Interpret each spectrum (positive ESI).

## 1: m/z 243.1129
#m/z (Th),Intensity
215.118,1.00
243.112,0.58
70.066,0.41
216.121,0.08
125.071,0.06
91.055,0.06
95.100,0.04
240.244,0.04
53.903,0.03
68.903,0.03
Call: Ion C14H15N2O2+, likely [M+H]+ of C14H14N2O2; structure open. RT 2.4 min.
Chance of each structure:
- O=C1NC(=Cc2ccccc2)C(=O)N2CCCC12 as [M+H]+ 0.41
- cyclo(-L-Phe-D-6-Hyp), O=C1C(Cc2ccccc2)N=C(O)C2(O)CCCN12 as [M+H-H2O]+ 0.10
- O=C1NC(C(O)c2ccccc2)C(=O)N2CCCC12 as [M+H-H2O]+ 0.06
- Penicillatide B, O=C1NC(O)(Cc2ccccc2)C(=O)N2CCCC12 as [M+H-H2O]+ 0.04
- none of these 0.39

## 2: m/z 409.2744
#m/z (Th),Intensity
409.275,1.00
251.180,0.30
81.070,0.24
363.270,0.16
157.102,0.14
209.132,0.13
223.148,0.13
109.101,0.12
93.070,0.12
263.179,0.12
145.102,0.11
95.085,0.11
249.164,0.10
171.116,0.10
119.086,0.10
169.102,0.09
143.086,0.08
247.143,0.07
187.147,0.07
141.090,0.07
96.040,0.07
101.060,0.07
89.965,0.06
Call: Best ion formula, uncertain: C27H37O3+. RT 3.5 min.

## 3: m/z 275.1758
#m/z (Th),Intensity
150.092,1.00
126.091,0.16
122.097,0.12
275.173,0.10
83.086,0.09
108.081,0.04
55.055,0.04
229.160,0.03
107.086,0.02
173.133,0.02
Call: Ion C16H23N2O2+, likely [M+H]+ of C16H22N2O2; structure open. RT 3.2 min.

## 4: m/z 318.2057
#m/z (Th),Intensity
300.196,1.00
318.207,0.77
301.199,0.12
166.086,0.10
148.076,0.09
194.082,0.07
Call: Composition C19H28NO3+; not identified further. RT 3.2 min.

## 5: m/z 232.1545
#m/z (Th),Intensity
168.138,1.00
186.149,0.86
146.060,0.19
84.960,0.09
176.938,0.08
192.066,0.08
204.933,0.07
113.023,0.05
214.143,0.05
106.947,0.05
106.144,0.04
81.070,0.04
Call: Composition C11H22NO4+; not identified further. RT 2.3 min.

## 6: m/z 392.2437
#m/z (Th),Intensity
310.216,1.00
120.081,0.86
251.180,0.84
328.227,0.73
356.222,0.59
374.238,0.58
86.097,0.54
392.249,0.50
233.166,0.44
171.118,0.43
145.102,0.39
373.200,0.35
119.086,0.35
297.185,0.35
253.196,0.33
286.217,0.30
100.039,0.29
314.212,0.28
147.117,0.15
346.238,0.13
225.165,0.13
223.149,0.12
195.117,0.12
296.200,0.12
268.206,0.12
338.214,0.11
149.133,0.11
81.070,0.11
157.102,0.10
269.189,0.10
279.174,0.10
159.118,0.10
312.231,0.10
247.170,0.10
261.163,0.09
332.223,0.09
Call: Ion C22H34NO5+, likely [M+H]+ of C22H33NO5; structure open. RT 3.5 min.

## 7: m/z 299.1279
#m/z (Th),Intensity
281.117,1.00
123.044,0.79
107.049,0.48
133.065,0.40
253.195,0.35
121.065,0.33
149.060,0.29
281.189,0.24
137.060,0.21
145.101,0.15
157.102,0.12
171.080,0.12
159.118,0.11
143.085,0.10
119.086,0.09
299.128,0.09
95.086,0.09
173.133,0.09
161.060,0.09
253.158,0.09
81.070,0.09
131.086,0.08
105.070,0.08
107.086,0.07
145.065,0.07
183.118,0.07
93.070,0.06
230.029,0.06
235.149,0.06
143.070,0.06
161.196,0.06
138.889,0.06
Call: Ion C18H19O4+, likely [M+H]+ of C18H18O4; structure open. RT 2.9 min.
Chance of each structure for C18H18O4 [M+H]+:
- Enterolactone, O=C1OCC(Cc2cccc(O)c2)C1Cc1cccc(O)c1 0.39
- none of these 0.61

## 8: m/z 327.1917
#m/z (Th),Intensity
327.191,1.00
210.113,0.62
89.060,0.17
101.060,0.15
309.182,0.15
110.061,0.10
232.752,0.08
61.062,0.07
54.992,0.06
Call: Best ion formula, uncertain: C16H27N2O5+. RT 2.3 min.

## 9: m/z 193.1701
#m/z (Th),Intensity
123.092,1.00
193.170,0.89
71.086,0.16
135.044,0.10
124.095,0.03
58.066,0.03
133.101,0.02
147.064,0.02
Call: Best ion formula, uncertain: C12H21N2+. RT 2.3 min.

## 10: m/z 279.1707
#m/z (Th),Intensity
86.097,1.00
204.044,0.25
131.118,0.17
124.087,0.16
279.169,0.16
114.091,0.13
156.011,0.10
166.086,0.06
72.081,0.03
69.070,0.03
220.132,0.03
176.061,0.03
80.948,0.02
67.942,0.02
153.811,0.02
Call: Ion C15H23N2O3+, likely [M+H]+ of C15H22N2O3; structure open. RT 2.6 min.
Chance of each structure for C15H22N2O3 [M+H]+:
- H-Ile-Phe, CCC(C)C(N)C(=O)NC(Cc1ccccc1)C(=O)O 0.16
- H-Leu-Phe-OH, CC(C)CC(N)C(=O)NC(Cc1ccccc1)C(=O)O 0.12
- none of these 0.72

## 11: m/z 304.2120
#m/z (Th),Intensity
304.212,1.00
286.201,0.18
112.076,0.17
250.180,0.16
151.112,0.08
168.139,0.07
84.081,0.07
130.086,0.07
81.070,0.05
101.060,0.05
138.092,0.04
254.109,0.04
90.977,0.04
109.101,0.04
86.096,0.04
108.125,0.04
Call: Ion C15H30NO5+, likely [M+H]+ of C15H29NO5; structure open. RT 2.7 min.

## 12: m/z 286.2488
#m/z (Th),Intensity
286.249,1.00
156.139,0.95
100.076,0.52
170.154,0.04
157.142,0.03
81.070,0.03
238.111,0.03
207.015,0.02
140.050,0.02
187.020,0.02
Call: Ion C15H32N3O2+, likely [M+H]+ of C15H31N3O2; structure open. RT 2.4 min.
Chance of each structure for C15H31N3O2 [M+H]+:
- CCCCCC(=O)NCCCCNCCCNC(C)=O (in silico) 0.09
- CC(=O)NCCCCNCCCNC(=O)C(C)C(C)C (in silico) 0.04
- CCCCCC(=O)NCCCNCCCCNC(C)=O (in silico) 0.04
- CC(=O)NCCCNCCCCNC(=O)C(C)C(C)C (in silico) 0.03
- none of these 0.80

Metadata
Organism: Rattus norvegicus
MS platform: Q Exactive
Preparation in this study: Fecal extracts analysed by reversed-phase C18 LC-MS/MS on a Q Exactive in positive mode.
This injection: treatment: prebiotic diet; material: feces; setting: normal light-dark cycle
Dataset: ONR Primary - Rat - fecal
Keywords: ONR, Stool, metabolomics, sleep, GNPS
MassIVE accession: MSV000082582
